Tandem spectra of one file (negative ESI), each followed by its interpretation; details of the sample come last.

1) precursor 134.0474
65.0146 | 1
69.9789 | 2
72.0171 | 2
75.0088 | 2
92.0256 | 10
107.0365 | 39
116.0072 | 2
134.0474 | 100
Fragment formulas: 107.0365 C4H3N4-, 92.0256 C4H2N3-. Composition C5H4N5-; not identified further. Energy setting: 27.5.

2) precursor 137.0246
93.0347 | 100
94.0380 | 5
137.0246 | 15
Likely formula C7H6O3 ([M-H]-, ion C7H5O3-). Energy setting: 27.5.
Structure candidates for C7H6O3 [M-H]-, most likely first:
  Salicylic acid, O=C(O)c1ccccc1O (0.31)
  3-hydroxybenzoic acid, O=C(O)c1cccc(O)c1 (0.11)
  4-Hydroxybenzoic acid, O=C(O)c1ccc(O)cc1 (0.10)
  other (0.48)

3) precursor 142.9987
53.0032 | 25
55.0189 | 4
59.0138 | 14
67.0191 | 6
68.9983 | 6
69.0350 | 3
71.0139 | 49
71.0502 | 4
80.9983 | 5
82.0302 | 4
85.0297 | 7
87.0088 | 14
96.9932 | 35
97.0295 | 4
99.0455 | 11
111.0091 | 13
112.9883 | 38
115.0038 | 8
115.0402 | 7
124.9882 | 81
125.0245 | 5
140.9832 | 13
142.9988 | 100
Peaks explained: 112.9883 C4HO4-, 96.9932 C4HO3-, 87.0088 C3H3O3-, 71.0139 C3H3O2-, 59.0138 C2H3O2-, 53.0032 C3HO-. Composition C5H3O5-; not identified further. Energy setting: 27.5.

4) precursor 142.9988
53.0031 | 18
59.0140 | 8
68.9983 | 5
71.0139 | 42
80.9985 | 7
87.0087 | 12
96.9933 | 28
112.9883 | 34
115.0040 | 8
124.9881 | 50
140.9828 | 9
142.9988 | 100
Assigned ions: 112.9883 C4HO4-, 96.9933 C4HO3-, 71.0139 C3H3O2-. Composition C5H3O5-; not identified further. Energy setting: 27.5.

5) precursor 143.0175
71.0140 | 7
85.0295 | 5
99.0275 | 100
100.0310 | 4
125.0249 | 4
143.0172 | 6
Fragment formulas: 99.0275 C5H7S-, 71.0140 C3H3O2-. Likely formula C6H8O2S ([M-H]-, ion C6H7O2S-). Energy setting: 27.5.
Structure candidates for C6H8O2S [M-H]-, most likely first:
  3,4-dihydro-2H-thiopyran-5-carboxylic acid, O=C(O)C1=CSCCC1 (0.14)
  3-methyl-2,3-dihydrothiophene-5-carboxylic acid, CC1C=C(C(=O)O)SC1 (0.10)
  3-methyl-2,3-dihydrothiophene-2-carboxylic acid, CC1C=CSC1C(=O)O (0.06)
  2-sulfanylidenecyclopentane-1-carboxylic acid, O=C(O)C1CCCC1=S (0.04)
  other (0.66)

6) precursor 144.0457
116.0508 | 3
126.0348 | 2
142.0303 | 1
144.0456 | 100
Likely formula C9H7NO ([M-H]-, ion C9H6NO-). Likely class: Indoles and derivatives. Energy setting: 27.5.

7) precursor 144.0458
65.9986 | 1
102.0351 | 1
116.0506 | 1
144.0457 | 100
Main product ions: 116.0506 C8H6N-, 102.0351 C7H4N-, 65.9986 C3NO-. Likely formula C9H7NO ([M-H]-, ion C9H6NO-). Energy setting: 27.5.
Structure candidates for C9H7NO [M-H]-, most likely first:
  Benzoylacetonitrile, N#CCC(=O)c1ccccc1 (0.29)
  4-Hydroxyquinoline, Oc1ccnc2ccccc12 (0.10)
  other (0.61)

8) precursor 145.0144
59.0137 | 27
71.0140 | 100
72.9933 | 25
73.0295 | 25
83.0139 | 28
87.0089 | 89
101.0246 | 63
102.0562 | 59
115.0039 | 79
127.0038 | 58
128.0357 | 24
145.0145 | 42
Peaks explained: 87.0089 C3H3O3-, 71.0140 C3H3O2-. Likely formula C5H6O5 ([M-H]-, ion C5H5O5-). Energy setting: 27.5.
Structure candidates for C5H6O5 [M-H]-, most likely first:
  3-hydroxy-3-(hydroxymethyl)oxolane-2,5-dione, O=C1CC(O)(CO)C(=O)O1 (0.08)
  3,4-dihydroxy-5-oxooxolane-2-carbaldehyde, O=CC1OC(=O)C(O)C1O (0.07)
  2,5-dihydroxy-3,4-dioxopentanal, O=CC(O)C(=O)C(=O)CO (0.06)
  other (0.79)

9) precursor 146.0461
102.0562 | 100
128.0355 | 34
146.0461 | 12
Assigned ions: 128.0355 C5H6NO3-, 102.0562 C4H8NO2-. Best structure, with high confidence: glutamic acid, NC(CCC(=O)O)C(=O)O (C5H9NO4, [M-H]-). Likely class: Carboxylic acids and derivatives. Energy setting: 27.5.
Structure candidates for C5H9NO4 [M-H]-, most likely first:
  glutamic acid, NC(CCC(=O)O)C(=O)O (0.96)
  other (0.04)

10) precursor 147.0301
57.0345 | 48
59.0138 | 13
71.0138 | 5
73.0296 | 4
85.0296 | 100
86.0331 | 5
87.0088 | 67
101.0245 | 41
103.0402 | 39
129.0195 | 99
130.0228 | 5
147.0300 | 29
Fragments: 129.0195 C5H5O4-, 85.0296 C4H5O2-. Composition C5H7O5-; not identified further. Energy setting: 27.5.

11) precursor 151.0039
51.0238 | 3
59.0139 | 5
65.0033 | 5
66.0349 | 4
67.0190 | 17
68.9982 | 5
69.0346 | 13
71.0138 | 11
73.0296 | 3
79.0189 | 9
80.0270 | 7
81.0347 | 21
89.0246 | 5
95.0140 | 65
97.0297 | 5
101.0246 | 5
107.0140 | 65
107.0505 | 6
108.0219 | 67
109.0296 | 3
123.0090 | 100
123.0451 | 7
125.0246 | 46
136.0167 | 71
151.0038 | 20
Assigned ions: 95.0140 C5H3O2-, 79.0189 C5H3O-, 67.0190 C4H3O-. Likely formula C7H4O4 ([M-H]-, ion C7H3O4-). Energy setting: 27.5.
Structure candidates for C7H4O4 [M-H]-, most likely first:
  2,5-dihydroxy-7-oxabicyclo[4.2.0]octa-1,3,5-trien-8-one, O=C1Oc2c(O)ccc(O)c21 (0.06)
  2,3-dihydroxy-7-oxabicyclo[4.2.0]octa-1(6),2,4-trien-8-one, O=C1Oc2ccc(O)c(O)c21 (0.04)
  other (0.90)

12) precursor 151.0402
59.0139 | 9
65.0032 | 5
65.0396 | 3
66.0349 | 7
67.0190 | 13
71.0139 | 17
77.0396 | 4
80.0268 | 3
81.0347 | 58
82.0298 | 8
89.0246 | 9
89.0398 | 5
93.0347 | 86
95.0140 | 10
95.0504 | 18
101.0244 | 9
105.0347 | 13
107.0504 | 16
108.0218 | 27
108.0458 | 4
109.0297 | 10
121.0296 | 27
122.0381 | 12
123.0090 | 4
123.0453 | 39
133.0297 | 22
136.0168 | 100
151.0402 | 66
Level 3: related to the [M-H]- ion of 3-methylcatechol, Cc1cccc(O)c1O, with +CO (+27.9949 Da). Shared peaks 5, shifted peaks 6. That gives C8H8O3 ([M-H]-). Treat the relationship as a lead only. Energy setting: 27.5.

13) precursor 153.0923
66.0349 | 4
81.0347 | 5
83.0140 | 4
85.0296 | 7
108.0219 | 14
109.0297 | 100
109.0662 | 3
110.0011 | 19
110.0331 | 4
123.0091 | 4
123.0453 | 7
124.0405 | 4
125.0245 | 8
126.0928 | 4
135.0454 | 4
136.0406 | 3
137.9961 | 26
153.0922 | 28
Fragment formulas: 123.0453 C7H7O2-, 109.0297 C6H5O2-, 85.0296 C4H5O2-, 83.0140 C4H3O2-, 81.0347 C5H5O-. Composition C9H13O2-; not identified further. Energy setting: 27.5.

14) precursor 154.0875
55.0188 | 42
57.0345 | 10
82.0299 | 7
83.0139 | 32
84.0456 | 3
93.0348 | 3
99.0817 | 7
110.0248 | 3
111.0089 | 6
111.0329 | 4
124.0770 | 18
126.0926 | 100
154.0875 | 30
Fragment formulas: 126.0926 C7H12NO-, 55.0188 C3H3O-. Likely formula C8H13NO2 ([M-H]-, ion C8H12NO2-). Energy setting: 27.5.

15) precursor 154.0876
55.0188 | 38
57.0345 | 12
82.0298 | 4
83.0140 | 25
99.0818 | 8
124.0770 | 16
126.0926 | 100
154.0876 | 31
Peaks explained: 126.0926 C7H12NO-, 55.0188 C3H3O-. Likely formula C8H13NO2 ([M-H]-, ion C8H12NO2-). Energy setting: 27.5.

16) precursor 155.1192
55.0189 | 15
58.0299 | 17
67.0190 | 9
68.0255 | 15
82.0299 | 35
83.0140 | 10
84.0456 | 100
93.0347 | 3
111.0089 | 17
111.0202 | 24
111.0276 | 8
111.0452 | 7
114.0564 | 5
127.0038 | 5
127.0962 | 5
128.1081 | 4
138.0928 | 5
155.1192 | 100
Main product ions: 84.0456 C4H6NO-, 82.0299 C4H4NO-. Likely formula C8H16N2O ([M-H]-, ion C8H15N2O-). Energy setting: 27.5.

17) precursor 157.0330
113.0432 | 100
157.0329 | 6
Likely formula C7H10O2S ([M-H]-, ion C7H9O2S-). Energy setting: 27.5.

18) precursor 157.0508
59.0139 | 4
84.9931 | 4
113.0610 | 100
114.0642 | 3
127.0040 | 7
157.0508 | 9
Fragments: 127.0040 C5H3O4-, 113.0610 C6H9O2-, 84.9931 C3HO3-, 59.0139 C2H3O2-. Likely formula C7H10O4 ([M-H]-, ion C7H9O4-). Energy setting: 27.5.
Structure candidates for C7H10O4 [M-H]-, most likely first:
  2-ethylpent-2-enedioic acid, CCC(=CCC(=O)O)C(=O)O (0.08)
  hept-2-enedioic acid, O=C(O)C=CCCCC(=O)O (0.06)
  other (0.86)

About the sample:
Organism listed for the study: Juncus setchuensis
MS platform: Q Exactive
Study: Reference metabolome of Juncus setchuensis, several tissues, redundant spectra removed
